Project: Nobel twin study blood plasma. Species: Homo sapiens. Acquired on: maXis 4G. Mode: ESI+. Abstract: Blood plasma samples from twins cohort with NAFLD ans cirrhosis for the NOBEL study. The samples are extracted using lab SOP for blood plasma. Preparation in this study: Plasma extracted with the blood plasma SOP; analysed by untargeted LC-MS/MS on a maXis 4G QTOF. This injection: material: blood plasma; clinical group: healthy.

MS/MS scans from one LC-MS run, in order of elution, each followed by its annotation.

Scan(id="F1", precursorMz=806.5714, retentionTimeS=601, z="1+", mz=np.array([86.0974, 125.0002, 184.0742, 185.0792, 806.5654]), intensity=np.array([3, 7, 100, 4, 12]), ion=["", "C2H6O4P+", "C5H15NO4P+", "", "C46H81NO8P+ (precursor)"])
Call: [M+H]+ of PC 38:6, C46H80NO8P. Confidence 0.96.

Scan(id="F2", precursorMz=239.2381, retentionTimeS=604, z="1+", mz=np.array([81.0707, 83.0855, 84.0917, 85.1016, 95.0866, 96.0922, 97.0998, 99.1173, 109.1023, 110.1043, 111.1157, 123.1171, 137.1340, 239.2393]), intensity=np.array([34, 58, 6, 74, 100, 10, 19, 10, 45, 10, 7, 27, 27, 19]), ion=["C6H9+", "C6H11+", "", "C6H13+", "C7H11+", "", "", "C7H15+", "C8H13+", "", "", "C9H15+", "C10H17+", "C16H31O+ (precursor)"])
Call: The ion is C16H31O+. May be an in-source fragment. Confidence 1.00.

Scan(id="F3", precursorMz=760.5859, retentionTimeS=604, z="1+", mz=np.array([124.9998, 184.0743, 185.0782, 758.5701, 760.5878]), intensity=np.array([6, 100, 4, 5, 28]), ion=["C2H6O4P+", "C5H15NO4P+", "", "", "C42H83NO8P+ (precursor)"])
Call: phosphatidylcholine; PC 34:1; C42H82NO8P; [M+H]+. Only the total of carbons and double bonds is known.

Scan(id="F4", precursorMz=239.2380, retentionTimeS=605, z="1+", mz=np.array([81.0708, 83.0861, 85.1020, 95.0859, 97.1021, 99.1175, 109.1017, 111.1166, 113.1340, 123.1169, 125.1331, 137.1355, 221.2225, 239.2377]), intensity=np.array([54, 30, 68, 100, 14, 14, 56, 14, 8, 21, 9, 8, 7, 16]), ion=["C6H9+", "C6H11+", "C6H13+", "C7H11+", "C7H13+", "C7H15+", "C8H13+", "C8H15+", "", "C9H15+", "C9H17+", "", "", "C16H31O+ (precursor)"])
Call: The ion is C16H31O+. Class: Fatty Acyls. May be an in-source fragment. Confidence 1.00.

Scan(id="F5", precursorMz=513.4888, retentionTimeS=606, z="1+", mz=np.array([81.0709, 83.0857, 85.1020, 95.0862, 97.1005, 109.1015, 123.1171, 137.1329, 221.2285, 239.2381, 240.2416, 257.2491, 258.2524, 275.2580]), intensity=np.array([10, 8, 14, 13, 6, 10, 9, 6, 4, 100, 21, 70, 13, 17]), ion=["C6H9+", "C6H11+", "C6H13+", "C7H11+", "", "C8H13+", "C9H15+", "C10H17+", "", "C16H31O+", "", "C16H33O2+", "", "C16H35O3+"])
Call: The ion is C32H65O4+. Confidence 1.00.

Scan(id="F6", precursorMz=806.5688, retentionTimeS=608, z="1+", mz=np.array([86.0963, 125.0003, 184.0740, 185.0773, 804.5504, 806.5722]), intensity=np.array([2, 6, 100, 5, 2, 12]), ion=["", "C2H6O4P+", "C5H15NO4P+", "", "", "C46H81NO8P+ (precursor)"])
Call: PC 38:6, C46H80NO8P, [M+H]+; phosphatidylcholine by its class-specific fragments. Sum composition; the individual chains are not resolved.

Scan(id="F7", precursorMz=283.2643, retentionTimeS=616, z="1+", mz=np.array([83.0859, 85.1017, 97.1013, 125.0967, 135.1182, 139.1130, 149.1345, 153.1288, 181.1602, 247.2443, 248.2464, 265.2538, 266.2575, 283.2648]), intensity=np.array([20, 24, 20, 18, 19, 21, 22, 20, 21, 70, 17, 100, 18, 25]), ion=["C6H11+", "C6H13+", "C7H13+", "C8H13O+", "C10H15+", "C9H15O+", "", "C10H17O+", "C12H21O+", "C18H31+", "", "C18H33O+", "", "C18H35O2+ (precursor)"])
Call: The ion is C18H35O2+. Confidence 1.00.

Scan(id="F8", precursorMz=283.2643, retentionTimeS=617, z="1+", mz=np.array([83.0861, 85.1017, 97.1014, 135.1176, 139.1122, 149.1329, 153.1287, 167.1442, 171.1391, 177.1655, 247.2431, 265.2548, 266.2578, 283.2653]), intensity=np.array([29, 29, 23, 28, 24, 29, 24, 21, 20, 20, 83, 100, 21, 26]), ion=["C6H11+", "C6H13+", "C7H13+", "C10H15+", "C9H15O+", "C11H17+", "C10H17O+", "C11H19O+", "C10H19O2+", "", "C18H31+", "C18H33O+", "", "C18H35O2+ (precursor)"])
Call: The ion is C18H35O2+. Confidence 1.00.

Scan(id="F9", precursorMz=265.2534, retentionTimeS=617, z="1+", mz=np.array([81.0700, 83.0853, 95.0859, 97.1010, 109.1011, 111.1182, 121.1017, 123.1181, 135.1181, 149.1322, 151.1482, 247.2426, 248.2468, 265.2543]), intensity=np.array([11, 9, 7, 7, 6, 4, 10, 5, 6, 5, 5, 24, 4, 100]), ion=["C6H9+", "C6H11+", "C7H11+", "C7H13+", "C8H13+", "C8H15+", "C9H13+", "C9H15+", "C10H15+", "", "C11H19+", "C18H31+", "", "C18H33O+ (precursor)"])
Call: The ion is C18H33O+. Class: Fatty Acyls. Confidence 1.00.

Scan(id="F10", precursorMz=469.3298, retentionTimeS=619, z="1+", mz=np.array([85.0279, 109.1005, 135.1175, 137.0983, 159.1175, 246.1603, 291.2338, 409.3701, 415.3580, 416.3676, 431.3574, 433.3673, 467.3264, 469.3299]), intensity=np.array([1, 1, 2, 1, 1, 7, 2, 2, 3, 1, 1, 6, 1, 100]), ion=["C4H5O2+", "", "C10H15+", "", "C12H15+", "", "C19H31O2+", "", "", "", "", "", "", "C28H46NaO4+ (precursor)"])
Call: The ion is C28H46NaO4+. Another ion of the same compound would help confirm this. Confidence 0.90.

Scan(id="F11", precursorMz=804.5519, retentionTimeS=633, z="1+", mz=np.array([86.0960, 125.0007, 146.9829, 184.0738, 185.0782, 621.4896, 622.4882, 745.4742, 782.5580, 800.6730, 801.6808, 804.5539]), intensity=np.array([4, 6, 6, 100, 8, 7, 3, 4, 2, 2, 3, 16]), ion=["C5H12N+", "C2H6O4P+", "", "C5H15NO4P+", "", "", "", "", "", "", "", "C46H79NO8P+ (precursor)"])
Call: [M+H]+ of PC 38:7, C46H78NO8P. Confidence 0.94.

Scan(id="F12", precursorMz=367.3370, retentionTimeS=634, z="1+", mz=np.array([81.0711, 95.0885, 111.1174, 121.1017, 131.0863, 133.1025, 145.1018, 147.1162, 159.1183, 213.1634, 255.2115, 261.2581, 365.1979, 367.3358]), intensity=np.array([9, 3, 6, 4, 4, 8, 12, 6, 5, 3, 3, 3, 8, 100]), ion=["C6H9+", "", "C8H15+", "C9H13+", "C10H11+", "C10H13+", "C11H13+", "", "C12H15+", "", "C19H27+", "C19H33+", "", "C27H43+ (precursor)"])
Call: The ion is C27H43+. Confidence 0.98.

Scan(id="F13", precursorMz=593.4785, retentionTimeS=640, z="1+", mz=np.array([81.0700, 104.1064, 121.1016, 203.1280, 279.2343, 389.3404, 403.3594, 435.3510, 539.4473, 557.4593, 558.4619, 575.4688, 576.4709, 593.4752]), intensity=np.array([13, 14, 13, 12, 45, 21, 15, 36, 12, 64, 23, 100, 35, 25]), ion=["C6H9+", "", "C9H13+", "C10H19O4+", "C18H31O2+", "", "C27H47O2+", "C27H47O4+", "C36H59O3+", "C36H61O4+", "", "C36H63O5+", "", "C36H65O6+ (precursor)"])
Call: The ion is C36H65O6+. Confidence 0.95.

Scan(id="F14", precursorMz=804.5530, retentionTimeS=644, z="1+", mz=np.array([86.0965, 125.0002, 146.9822, 184.0735, 185.0786, 599.5063, 621.4891, 622.4892, 800.6700, 801.6958, 804.5503]), intensity=np.array([4, 9, 5, 100, 6, 2, 5, 3, 4, 2, 10]), ion=["C5H12N+", "C2H6O4P+", "", "C5H15NO4P+", "", "", "", "", "", "", "C46H79NO8P+ (precursor)"])
Call: [M+H]+ of PC 38:7, C46H78NO8P. Confidence 0.94.

Scan(id="F15", precursorMz=269.2488, retentionTimeS=655, z="1+", mz=np.array([81.0706, 83.0857, 93.0703, 95.0856, 97.0652, 97.1023, 121.1018, 135.1185, 149.1333, 163.1483, 219.2116, 237.2221, 238.2270, 269.2491]), intensity=np.array([43, 39, 32, 27, 28, 31, 55, 45, 37, 29, 100, 83, 32, 73]), ion=["C6H9+", "C6H11+", "C7H9+", "C7H11+", "C6H9O+", "C7H13+", "C9H13+", "", "", "", "C16H27+", "C16H29O+", "", "C17H33O2+ (precursor)"])
Call: The ion is C17H33O2+. Class: Fatty Acyls. Confidence 1.00.
Possible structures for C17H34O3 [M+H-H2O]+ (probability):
0.07 methyl 7-hydroxyhexadecanoate, CCCCCCCCCC(O)CCCCCC(=O)OC
0.07 methyl 10-hydroxyhexadecanoate, CCCCCCC(O)CCCCCCCCC(=O)OC
0.06 methyl 8-hydroxyhexadecanoate, CCCCCCCCC(O)CCCCCCC(=O)OC
0.05 methyl 6-hydroxyhexadecanoate, CCCCCCCCCCC(O)CCCCC(=O)OC
0.03 methyl 9-hydroxyhexadecanoate, CCCCCCCC(O)CCCCCCCC(=O)OC
0.72 other

Scan(id="F16", precursorMz=595.4940, retentionTimeS=655, z="1+", mz=np.array([139.1118, 169.1228, 203.1291, 391.3602, 403.3607, 435.3511, 557.4591, 559.4725, 560.4737, 575.4701, 576.4641, 577.4832, 578.4964, 592.4697]), intensity=np.array([25, 30, 22, 24, 31, 37, 26, 42, 21, 42, 21, 100, 44, 27]), ion=["C9H15O+", "C10H17O2+", "C10H19O4+", "C26H47O2+", "C27H47O2+", "C27H47O4+", "", "C36H63O4+", "", "", "", "C36H65O5+", "C36H66O5+•", ""])
Call: Tentative composition C36H67O6+. Confidence 0.70.

Scan(id="F17", precursorMz=697.5262, retentionTimeS=663, z="1+", mz=np.array([86.0963, 146.9826, 184.0757, 236.2394, 474.4659, 475.4729, 492.4754, 514.4598, 515.4636, 516.4659, 638.4543, 639.4554, 640.4616, 697.5256]), intensity=np.array([5, 13, 2, 1, 3, 2, 2, 46, 14, 3, 20, 8, 1, 100]), ion=["C5H12N+", "C2H5NaO4P+", "C12H10NO+", "", "C30H61NNaO+", "", "", "C32H61NNaO2+", "", "", "C34H66NNaO6P+", "", "", "C37H75N2NaO6P+ (precursor)"])
Call: [M+Na]+ of SM 32:1;O2, C37H75N2O6P. Confidence 0.97.

Scan(id="F18", precursorMz=697.5262, retentionTimeS=665, z="1+", mz=np.array([86.0966, 146.9823, 184.0723, 236.2377, 280.2661, 474.4701, 475.4747, 492.4809, 514.4611, 515.4653, 516.4649, 638.4518, 639.4517, 697.5266]), intensity=np.array([6, 18, 7, 1, 2, 3, 1, 2, 48, 17, 6, 24, 9, 100]), ion=["C5H12N+", "C2H5NaO4P+", "", "", "C18H34NO+", "C32H60NO+", "", "C32H62NO2+", "C32H61NNaO2+", "", "", "C34H66NNaO6P+", "C33H65N2NaO6P+", "C37H75N2NaO6P+ (precursor)"])
Call: [M+Na]+ of SM 32:1;O2, C37H75N2O6P. Confidence 0.95.

Scan(id="F19", precursorMz=295.2642, retentionTimeS=668, z="1+", mz=np.array([83.0862, 95.0859, 97.1013, 111.1170, 123.1180, 133.1015, 147.1177, 161.1339, 175.1483, 245.2274, 246.2310, 263.2380, 264.2408, 295.2646]), intensity=np.array([18, 12, 18, 11, 11, 9, 10, 10, 10, 65, 10, 100, 15, 39]), ion=["C6H11+", "C7H11+", "C7H13+", "C8H15+", "C9H15+", "C10H13+", "C11H15+", "C12H17+", "", "C18H29+", "", "C18H31O+", "", "C19H35O2+ (precursor)"])
Call: The ion is C19H35O2+. Confidence 1.00.

Scan(id="F20", precursorMz=595.4938, retentionTimeS=669, z="1+", mz=np.array([139.1124, 169.1242, 185.1192, 203.1293, 279.2347, 375.3633, 391.3585, 392.3633, 405.3734, 435.3471, 559.4747, 560.4766, 577.4838, 578.4888]), intensity=np.array([27, 20, 21, 22, 25, 19, 37, 19, 30, 48, 95, 40, 100, 42]), ion=["C9H15O+", "", "", "C10H19O4+", "C18H31O2+", "C26H47O+", "C26H47O2+", "", "C27H49O2+", "C27H47O4+", "C36H63O4+", "", "C36H65O5+", ""])
Call: Tentative composition C36H67O6+. Confidence 0.83.
